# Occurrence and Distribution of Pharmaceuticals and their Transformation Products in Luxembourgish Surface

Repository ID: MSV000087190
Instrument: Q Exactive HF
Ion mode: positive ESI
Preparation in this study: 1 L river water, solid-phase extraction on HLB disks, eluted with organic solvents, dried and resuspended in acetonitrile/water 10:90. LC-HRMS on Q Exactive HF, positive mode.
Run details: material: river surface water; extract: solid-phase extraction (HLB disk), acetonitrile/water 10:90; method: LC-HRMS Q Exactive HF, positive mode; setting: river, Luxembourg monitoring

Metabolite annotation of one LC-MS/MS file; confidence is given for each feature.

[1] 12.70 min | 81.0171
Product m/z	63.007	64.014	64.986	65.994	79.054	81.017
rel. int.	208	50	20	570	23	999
Unassigned.

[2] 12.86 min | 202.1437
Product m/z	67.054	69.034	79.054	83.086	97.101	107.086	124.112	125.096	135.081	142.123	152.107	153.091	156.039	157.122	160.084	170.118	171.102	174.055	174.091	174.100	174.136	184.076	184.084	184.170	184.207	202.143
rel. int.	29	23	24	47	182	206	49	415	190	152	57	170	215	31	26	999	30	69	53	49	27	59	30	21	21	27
Likely formula C10H19NO3 ([M+H]+, ion C10H20NO3+). (p = 0.97).
Ranked candidates for C10H19NO3 [M+H]+: methyl 9-amino-9-oxononanoate, COC(=O)CCCCCCCC(N)=O 0.42 | 10-amino-10-oxodecanoic acid, NC(=O)CCCCCCCCC(=O)O 0.03 | 8-amino-3,6-dimethyl-8-oxooctanoic acid, CC(CCC(C)CC(=O)O)CC(N)=O 0.03 | not listed 0.52
Annotated peaks: 83.086 C6H11+ | 97.101 C7H13+ | 107.086 C8H11+ | 124.112 C8H14N+ | 125.096 C8H13O+ | 135.081 C9H11O+ | 142.123 C8H16NO+ | 152.107 C9H14NO+ | 153.091 C9H13O2+ | 170.118 C9H16NO2+ | 202.143 precursor

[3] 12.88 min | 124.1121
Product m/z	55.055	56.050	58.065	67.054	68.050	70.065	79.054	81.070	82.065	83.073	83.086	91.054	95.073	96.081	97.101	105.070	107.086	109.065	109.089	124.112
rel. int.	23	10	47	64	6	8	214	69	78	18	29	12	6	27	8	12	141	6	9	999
Composition C8H14N+; not identified further. Possibly formed in the source. (p = 0.95).
Annotated peaks: 55.055 C4H7+ | 56.050 C3H6N+ | 58.065 C3H8N+ | 67.054 C5H7+ | 79.054 C6H7+ | 81.070 C6H9+ | 82.065 C5H8N+ | 83.086 C6H11+ | 96.081 C6H10N+ | 107.086 C8H11+ | 124.112 precursor

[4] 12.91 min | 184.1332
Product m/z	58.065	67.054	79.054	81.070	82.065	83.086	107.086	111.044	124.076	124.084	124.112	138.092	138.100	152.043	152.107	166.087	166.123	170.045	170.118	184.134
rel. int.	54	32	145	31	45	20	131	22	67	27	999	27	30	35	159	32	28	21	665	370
Composition C10H18NO2+; not identified further. (p = 1.00).
Annotated peaks: 58.065 C3H8N+ | 79.054 C6H7+ | 82.065 C5H8N+ | 107.086 C8H11+ | 124.076 C7H10NO+ | 124.112 C8H14N+ | 152.107 C9H14NO+ | 170.118 C9H16NO2+ | 184.134 precursor

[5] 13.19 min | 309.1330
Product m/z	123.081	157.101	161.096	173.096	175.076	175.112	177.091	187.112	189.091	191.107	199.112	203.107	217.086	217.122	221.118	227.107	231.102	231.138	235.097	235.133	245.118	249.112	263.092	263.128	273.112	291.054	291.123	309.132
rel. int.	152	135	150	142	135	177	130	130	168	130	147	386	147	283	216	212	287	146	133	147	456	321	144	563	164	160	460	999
Likely formula C16H20O6 ([M+H]+, ion C16H21O6+). (p = 0.77).
Annotated peaks: 123.081 C8H11O+ | 157.101 C12H13+ | 161.096 C11H13O+ | 173.096 C12H13O+ | 175.076 C11H11O2+ | 175.112 C12H15O+ | 177.091 C11H13O2+ | 187.112 C13H15O+ | 189.091 C12H13O2+ | 191.107 C12H15O2+ | 199.112 C14H15O+ | 203.107 C13H15O2+ | 217.086 C13H13O3+ | 217.122 C14H17O2+ | 221.118 C13H17O3+ | 227.107 C15H15O2+ | 231.102 C14H15O3+ | 231.138 C15H19O2+ | 235.097 C13H15O4+ | 235.133 C14H19O3+ | 245.118 C15H17O3+ | 249.112 C14H17O4+ | 263.092 C14H15O5+ | 263.128 C15H19O4+ | 273.112 C16H17O4+ | 291.123 C16H19O5+ | 309.132 precursor

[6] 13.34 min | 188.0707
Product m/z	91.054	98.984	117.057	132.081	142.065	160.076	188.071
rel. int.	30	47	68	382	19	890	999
Composition C11H10NO2+; not identified further. (p = 1.00).
Annotated peaks: 132.081 C9H10N+ | 160.076 C10H10NO+ | 188.071 precursor

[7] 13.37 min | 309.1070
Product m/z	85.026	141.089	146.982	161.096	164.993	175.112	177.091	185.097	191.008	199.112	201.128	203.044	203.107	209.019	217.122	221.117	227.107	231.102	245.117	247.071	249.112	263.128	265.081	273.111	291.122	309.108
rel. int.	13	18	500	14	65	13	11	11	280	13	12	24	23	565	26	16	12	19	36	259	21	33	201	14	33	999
Likely formula C10H23O7P ([M+Na]+, ion C10H23NaO7P+). (p = 0.95).
Annotated peaks: 146.982 C2H5NaO4P+ | 164.993 C2H7NaO5P+ | 191.008 C4H9NaO5P+ | 203.044 C6H13NaO4P+ | 209.019 C4H11NaO6P+ | 247.071 C8H17NaO5P+ | 265.081 C8H19NaO6P+ | 309.108 precursor

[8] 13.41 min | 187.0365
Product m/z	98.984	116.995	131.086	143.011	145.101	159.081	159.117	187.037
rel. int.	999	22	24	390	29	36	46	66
Likely formula C4H11O6P ([M+H]+, ion C4H12O6P+). (p = 0.90).
Ranked candidates for C4H11O6P [M+H]+: bis(2-hydroxyethyl) hydrogen phosphate, O=P(O)(OCCO)OCCO 0.17 | not listed 0.83
Annotated peaks: 98.984 H4O4P+ | 143.011 C2H8O5P+ | 187.037 precursor

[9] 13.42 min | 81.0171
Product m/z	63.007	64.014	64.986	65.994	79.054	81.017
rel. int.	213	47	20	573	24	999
Unassigned.

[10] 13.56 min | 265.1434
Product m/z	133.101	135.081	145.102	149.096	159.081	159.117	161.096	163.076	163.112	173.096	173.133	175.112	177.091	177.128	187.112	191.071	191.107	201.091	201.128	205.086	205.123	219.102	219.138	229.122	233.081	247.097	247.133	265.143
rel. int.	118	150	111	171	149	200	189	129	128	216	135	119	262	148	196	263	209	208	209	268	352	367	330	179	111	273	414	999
Likely formula C15H20O4 ([M+H]+, ion C15H21O4+). (p = 0.84).
Annotated peaks: 133.101 C10H13+ | 135.081 C9H11O+ | 145.102 C11H13+ | 149.096 C10H13O+ | 159.081 C11H11O+ | 159.117 C12H15+ | 161.096 C11H13O+ | 163.076 C10H11O2+ | 163.112 C11H15O+ | 173.096 C12H13O+ | 173.133 C13H17+ | 175.112 C12H15O+ | 177.091 C11H13O2+ | 177.128 C12H17O+ | 187.112 C13H15O+ | 191.071 C11H11O3+ | 191.107 C12H15O2+ | 201.091 C13H13O2+ | 201.128 C14H17O+ | 205.086 C12H13O3+ | 205.123 C13H17O2+ | 219.102 C13H15O3+ | 219.138 C14H19O2+ | 229.122 C15H17O2+ | 247.133 C15H19O3+ | 265.143 precursor

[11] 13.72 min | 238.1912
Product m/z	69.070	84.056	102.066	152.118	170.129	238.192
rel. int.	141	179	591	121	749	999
Likely formula C13H23N3O ([M+H]+, ion C13H24N3O+). (p = 0.95).
Annotated peaks: 69.070 C5H9+ | 84.056 C3H6N3+ | 102.066 C3H8N3O+ | 152.118 C8H14N3+ | 170.129 C8H16N3O+ | 238.192 precursor

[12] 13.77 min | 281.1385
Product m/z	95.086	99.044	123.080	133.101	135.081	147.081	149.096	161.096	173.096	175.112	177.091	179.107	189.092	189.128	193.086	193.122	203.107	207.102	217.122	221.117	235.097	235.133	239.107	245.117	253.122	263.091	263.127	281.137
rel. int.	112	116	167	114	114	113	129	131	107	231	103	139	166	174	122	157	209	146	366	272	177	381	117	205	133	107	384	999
Level 3: related to the [M+H-H2O]+ ion of artemisinin, CC1CCC2C(C)C(=O)OC3OC4(C)CCC1C32OO4, with +O (+15.9949 Da). Ion formula C15H21O5+. Treat the relationship as a lead only.
Annotated peaks: 95.086 C7H11+ | 99.044 C5H7O2+ | 123.080 C8H11O+ | 133.101 C10H13+ | 135.081 C9H11O+ | 147.081 C10H11O+ | 149.096 C10H13O+ | 161.096 C11H13O+ | 173.096 C12H13O+ | 175.112 C12H15O+ | 177.091 C11H13O2+ | 179.107 C11H15O2+ | 189.092 C12H13O2+ | 189.128 C13H17O+ | 193.086 C11H13O3+ | 193.122 C12H17O2+ | 203.107 C13H15O2+ | 207.102 C12H15O3+ | 217.122 C14H17O2+ | 221.117 C13H17O3+ | 235.133 C14H19O3+ | 245.117 C15H17O3+ | 263.127 C15H19O4+ | 281.137 precursor
